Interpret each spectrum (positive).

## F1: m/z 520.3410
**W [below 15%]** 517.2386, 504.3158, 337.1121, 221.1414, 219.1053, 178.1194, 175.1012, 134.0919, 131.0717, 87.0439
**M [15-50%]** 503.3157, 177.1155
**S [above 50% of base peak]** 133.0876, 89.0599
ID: Composition C22H50NO12+; not identified further. Class: Organooxygen compounds. RT = 193 s.
Peaks: m/z 133.0876 C6H13O3+; m/z 89.0599 C4H9O2+

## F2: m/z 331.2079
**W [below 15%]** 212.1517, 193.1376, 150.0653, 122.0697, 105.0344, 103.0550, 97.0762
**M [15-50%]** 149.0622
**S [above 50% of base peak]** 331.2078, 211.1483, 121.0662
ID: Not annotated. RT = 206 s

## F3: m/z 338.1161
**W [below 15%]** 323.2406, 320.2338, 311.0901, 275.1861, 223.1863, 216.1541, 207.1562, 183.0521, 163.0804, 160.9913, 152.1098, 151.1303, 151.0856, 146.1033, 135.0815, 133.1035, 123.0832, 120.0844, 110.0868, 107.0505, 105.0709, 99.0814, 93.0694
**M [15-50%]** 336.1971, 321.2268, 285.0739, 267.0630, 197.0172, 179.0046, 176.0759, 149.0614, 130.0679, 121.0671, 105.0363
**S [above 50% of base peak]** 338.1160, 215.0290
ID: Unknown. RT = 234 s

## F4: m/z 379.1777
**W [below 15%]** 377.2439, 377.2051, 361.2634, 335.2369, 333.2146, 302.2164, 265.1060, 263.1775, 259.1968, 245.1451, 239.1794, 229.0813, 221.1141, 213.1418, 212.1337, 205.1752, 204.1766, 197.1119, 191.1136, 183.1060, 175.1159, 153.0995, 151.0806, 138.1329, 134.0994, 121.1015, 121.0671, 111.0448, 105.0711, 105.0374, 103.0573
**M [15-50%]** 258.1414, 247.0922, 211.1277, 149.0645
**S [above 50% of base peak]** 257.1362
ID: No confident match or formula. RT = 254 s

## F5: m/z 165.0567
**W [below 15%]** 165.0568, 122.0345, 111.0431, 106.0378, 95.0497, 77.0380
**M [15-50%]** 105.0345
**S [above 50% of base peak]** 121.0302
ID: Composition C9H9O3+; not identified further. RT = 308 s.
Peaks: m/z 165.0568 C9H9O3+ precursor; m/z 121.0302 C7H5O2+ (loss of C2H4O); m/z 111.0431 C6H7O2+ (loss of C3H2O); m/z 105.0345 C7H5O+ (loss of C2H4O2); m/z 95.0497 C6H7O+ (loss of C3H2O2); m/z 77.0380 C6H5+ (loss of C3H4O3)

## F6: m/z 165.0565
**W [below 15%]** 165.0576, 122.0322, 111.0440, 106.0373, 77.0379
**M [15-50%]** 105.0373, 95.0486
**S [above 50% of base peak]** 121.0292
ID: Composition C9H9O3+; not identified further. RT = 310 s.
Peaks: m/z 121.0292 C7H5O2+ (loss of C2H4O); m/z 111.0440 C6H7O2+ (loss of C3H2O); m/z 95.0486 C6H7O+ (loss of C3H2O2); m/z 77.0379 C6H5+ (loss of C3H4O3)

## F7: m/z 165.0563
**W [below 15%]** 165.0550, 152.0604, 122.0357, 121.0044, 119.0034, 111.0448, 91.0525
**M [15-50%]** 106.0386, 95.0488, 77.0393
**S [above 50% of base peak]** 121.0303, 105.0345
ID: Composition C9H9O3+; not identified further. RT = 311 s.
Peaks: m/z 165.0550 C9H9O3+ precursor; m/z 121.0303 C7H5O2+ (loss of C2H4O); m/z 111.0448 C6H7O2+ (loss of C3H2O); m/z 105.0345 C7H5O+ (loss of C2H4O2); m/z 95.0488 C6H7O+ (loss of C3H2O2); m/z 77.0393 C6H5+ (loss of C3H4O3)

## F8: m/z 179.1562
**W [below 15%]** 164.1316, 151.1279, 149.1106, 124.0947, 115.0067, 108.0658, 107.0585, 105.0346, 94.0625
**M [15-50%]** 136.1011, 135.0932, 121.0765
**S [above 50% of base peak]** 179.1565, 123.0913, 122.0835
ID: C11H19N2+; most likely C11H18N2 as [M+H]+. No structure assigned. Class: Diazines. RT = 315 s.
Peaks: m/z 179.1565 C11H19N2+ precursor; m/z 135.0932 C8H11N2+ (loss of C3H8); m/z 123.0913 C7H11N2+ (loss of C4H8); m/z 121.0765 C7H9N2+ (loss of C4H10)
Structure candidates for C11H18N2 [M+H]+, most likely first: 0.48 Cc1cnc(C)c(CCC(C)C)n1; 0.12 3,5-dimethyl-2-(3-methylbutyl)pyrazine, Cc1cnc(CCC(C)C)c(C)n1; 0.04 5-Isopentyl-2,3-dimethylpyrazine, Cc1ncc(CCC(C)C)nc1C; 0.36 not listed

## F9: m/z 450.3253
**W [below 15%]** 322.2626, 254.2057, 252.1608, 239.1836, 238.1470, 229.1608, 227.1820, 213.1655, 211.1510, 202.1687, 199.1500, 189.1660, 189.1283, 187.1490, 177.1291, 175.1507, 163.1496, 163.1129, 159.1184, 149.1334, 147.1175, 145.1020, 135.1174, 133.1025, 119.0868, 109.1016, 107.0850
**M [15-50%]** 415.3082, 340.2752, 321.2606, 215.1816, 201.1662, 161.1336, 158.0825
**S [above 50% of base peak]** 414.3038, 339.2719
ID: Putatively glycodeoxycholic acid (C26H43NO5, [M+H]+): CC(CCC(=O)NCC(=O)O)C1CCC2C3CCC4CC(O)CCC4(C)C3CC(O)C12C Stereochemistry is not determined. Belongs to Lipids and lipid-like molecules > Steroids and steroid derivatives. RT = 318 s.
Peaks: m/z 414.3038 C26H40NO3+ (loss of 2 H2O); m/z 339.2719 C24H35O+ (loss of C2H9NO4); m/z 321.2606 C24H33+ (loss of C2H11NO5); m/z 252.1608 C14H22NO3+ (loss of C12H22O2); m/z 229.1608 C16H21O+; m/z 227.1820 C17H23+; m/z 215.1816 C16H23+; m/z 213.1655 C16H21+; m/z 211.1510 C16H19+; m/z 201.1662 C15H21+; m/z 199.1500 C15H19+; m/z 189.1660 C14H21+; m/z 187.1490 C14H19+; m/z 177.1291 C12H17O+; m/z 161.1336 C12H17+; m/z 159.1184 C12H15+; m/z 158.0825 C7H12NO3+ (*C(C)CCC(=O)NCC(=O)O); m/z 149.1334 C11H17+; m/z 147.1175 C11H15+; m/z 145.1020 C11H13+; m/z 135.1174 C10H15+; m/z 133.1025 C10H13+; m/z 119.0868 C9H11+; m/z 109.1016 C8H13+; m/z 107.0850 C8H11+

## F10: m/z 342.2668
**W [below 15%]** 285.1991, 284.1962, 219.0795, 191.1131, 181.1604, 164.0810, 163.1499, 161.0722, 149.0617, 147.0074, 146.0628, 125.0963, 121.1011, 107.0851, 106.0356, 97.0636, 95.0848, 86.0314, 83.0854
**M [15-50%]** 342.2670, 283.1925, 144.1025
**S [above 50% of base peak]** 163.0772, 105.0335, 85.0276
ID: Fragments are those of a acylcarnitine. Mass fits CAR 12:1, C19H35NO4, as [M+H]+. RT = 321 s.
Peaks: m/z 342.2670 C19H36NO4+ precursor; m/z 283.1925 C16H27O4+ (loss of C3H9N); m/z 181.1604 C12H21O+ (loss of C7H15NO3); m/z 163.1499 C12H19+ (loss of C7H17NO4); m/z 163.0772 C10H11O2+ (loss of C9H25NO2); m/z 144.1025 C7H14NO2+ (loss of C12H22O2); m/z 121.1011 C9H13+; m/z 107.0851 C8H11+; m/z 105.0335 C7H5O+; m/z 95.0848 C7H11+; m/z 85.0276 C4H5O2+

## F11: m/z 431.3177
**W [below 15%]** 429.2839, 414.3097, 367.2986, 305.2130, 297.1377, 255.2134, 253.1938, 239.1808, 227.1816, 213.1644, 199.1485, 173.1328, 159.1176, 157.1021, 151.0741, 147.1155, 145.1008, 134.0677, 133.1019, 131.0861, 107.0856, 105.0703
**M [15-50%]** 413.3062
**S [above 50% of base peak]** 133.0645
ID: Composition C27H43O4+; not identified further. Class: Steroids and steroid derivatives. RT = 333 s.
Peaks: m/z 413.3062 C27H41O3+ (loss of H2O); m/z 367.2986 C26H39O+ (loss of CH2O2 + H2O); m/z 305.2130 C19H29O3+ (loss of C8H14O); m/z 255.2134 C19H27+ (loss of C8H16O4); m/z 227.1816 C17H23+; m/z 213.1644 C16H21+; m/z 199.1485 C15H19+; m/z 173.1328 C13H17+; m/z 159.1176 C12H15+; m/z 145.1008 C11H13+; m/z 133.0645 C9H9O+; m/z 107.0856 C8H11+; m/z 105.0703 C8H9+

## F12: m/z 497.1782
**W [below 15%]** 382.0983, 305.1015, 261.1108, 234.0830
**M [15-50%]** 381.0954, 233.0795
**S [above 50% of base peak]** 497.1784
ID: C25H30NaO9+; most likely C25H30O9 as [M+Na]+. No structure assigned. Class: Benzene and substituted derivatives. RT = 341 s.
Peaks: m/z 497.1784 C25H30NaO9+ precursor; m/z 381.0954 C19H18NaO7+ (loss of C6H12O2)

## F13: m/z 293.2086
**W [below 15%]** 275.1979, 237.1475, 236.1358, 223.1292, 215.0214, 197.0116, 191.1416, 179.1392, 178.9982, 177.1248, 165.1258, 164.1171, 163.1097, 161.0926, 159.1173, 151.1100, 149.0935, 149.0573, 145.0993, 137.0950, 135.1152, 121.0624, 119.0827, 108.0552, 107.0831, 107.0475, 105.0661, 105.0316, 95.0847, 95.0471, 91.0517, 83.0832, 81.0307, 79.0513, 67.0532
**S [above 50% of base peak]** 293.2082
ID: Not annotated. RT = 375 s

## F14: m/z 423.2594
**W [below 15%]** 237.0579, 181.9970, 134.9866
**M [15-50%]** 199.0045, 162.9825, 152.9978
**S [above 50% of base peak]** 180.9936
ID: No confident match or formula. RT = 451 s

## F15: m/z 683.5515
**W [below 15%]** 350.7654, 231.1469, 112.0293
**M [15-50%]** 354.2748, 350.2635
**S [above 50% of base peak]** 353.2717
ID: Composition C38H76NaO8+; not identified further. RT = 471 s.
Peaks: m/z 353.2717 C21H37O4+

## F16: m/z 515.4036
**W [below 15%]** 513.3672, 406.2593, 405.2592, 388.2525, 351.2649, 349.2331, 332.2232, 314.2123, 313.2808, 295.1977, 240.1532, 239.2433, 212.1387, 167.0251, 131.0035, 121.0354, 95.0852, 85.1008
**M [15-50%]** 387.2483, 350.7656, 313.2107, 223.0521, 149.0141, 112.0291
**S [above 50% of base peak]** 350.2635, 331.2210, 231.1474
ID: Not annotated. RT = 478 s

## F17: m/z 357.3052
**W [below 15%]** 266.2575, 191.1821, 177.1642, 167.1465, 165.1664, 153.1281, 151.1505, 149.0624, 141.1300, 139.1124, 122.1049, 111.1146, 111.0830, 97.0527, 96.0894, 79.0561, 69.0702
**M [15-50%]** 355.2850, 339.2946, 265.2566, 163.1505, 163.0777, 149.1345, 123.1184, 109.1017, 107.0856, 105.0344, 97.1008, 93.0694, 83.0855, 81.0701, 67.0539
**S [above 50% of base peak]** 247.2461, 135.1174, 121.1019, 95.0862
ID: C21H41O4+; most likely C21H40O4 as [M+H]+. No structure assigned. Class: Glycerolipids. RT = 482 s.
Peaks: m/z 191.1821 C14H23+ (loss of C7H18O4); m/z 177.1642 C13H21+ (loss of C8H20O4); m/z 153.1281 C10H17O+; m/z 149.1345 C11H17+; m/z 139.1124 C9H15O+; m/z 135.1174 C10H15+; m/z 123.1184 C9H15+; m/z 121.1019 C9H13+; m/z 109.1017 C8H13+; m/z 107.0856 C8H11+; m/z 105.0344 C7H5O+; m/z 97.1008 C7H13+; m/z 95.0862 C7H11+; m/z 93.0694 C7H9+; m/z 83.0855 C6H11+; m/z 81.0701 C6H9+; m/z 79.0561 C6H7+; m/z 69.0702 C5H9+; m/z 67.0539 C5H7+

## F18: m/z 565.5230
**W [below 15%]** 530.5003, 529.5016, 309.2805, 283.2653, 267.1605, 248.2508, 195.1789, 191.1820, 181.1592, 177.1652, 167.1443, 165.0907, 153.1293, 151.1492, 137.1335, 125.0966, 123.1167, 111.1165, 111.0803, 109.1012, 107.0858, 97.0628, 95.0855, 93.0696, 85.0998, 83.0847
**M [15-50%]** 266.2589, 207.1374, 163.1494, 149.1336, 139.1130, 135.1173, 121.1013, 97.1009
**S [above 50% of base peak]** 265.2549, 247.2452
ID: Composition C36H69O4+; not identified further. Class: Fatty Acyls. RT = 515 s.
Peaks: m/z 529.5016 C36H65O2+ (loss of 2 H2O); m/z 309.2805 C20H37O2+; m/z 283.2653 C18H35O2+; m/z 265.2549 C18H33O+; m/z 247.2452 C18H31+; m/z 207.1374 C13H19O2+; m/z 191.1820 C14H23+; m/z 181.1592 C12H21O+; m/z 177.1652 C13H21+; m/z 167.1443 C11H19O+; m/z 165.0907 C10H13O2+; m/z 163.1494 C12H19+; m/z 153.1293 C10H17O+; m/z 151.1492 C11H19+; m/z 149.1336 C11H17+; m/z 139.1130 C9H15O+; m/z 137.1335 C10H17+; m/z 135.1173 C10H15+; m/z 125.0966 C8H13O+; m/z 123.1167 C9H15+; m/z 121.1013 C9H13+; m/z 111.1165 C8H15+; m/z 111.0803 C7H11O+; m/z 109.1012 C8H13+; m/z 107.0858 C8H11+; m/z 97.1009 C7H13+; m/z 95.0855 C7H11+; m/z 93.0696 C7H9+; m/z 83.0847 C6H11+

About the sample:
Organism: Homo sapiens
MS platform: maXis
Preparation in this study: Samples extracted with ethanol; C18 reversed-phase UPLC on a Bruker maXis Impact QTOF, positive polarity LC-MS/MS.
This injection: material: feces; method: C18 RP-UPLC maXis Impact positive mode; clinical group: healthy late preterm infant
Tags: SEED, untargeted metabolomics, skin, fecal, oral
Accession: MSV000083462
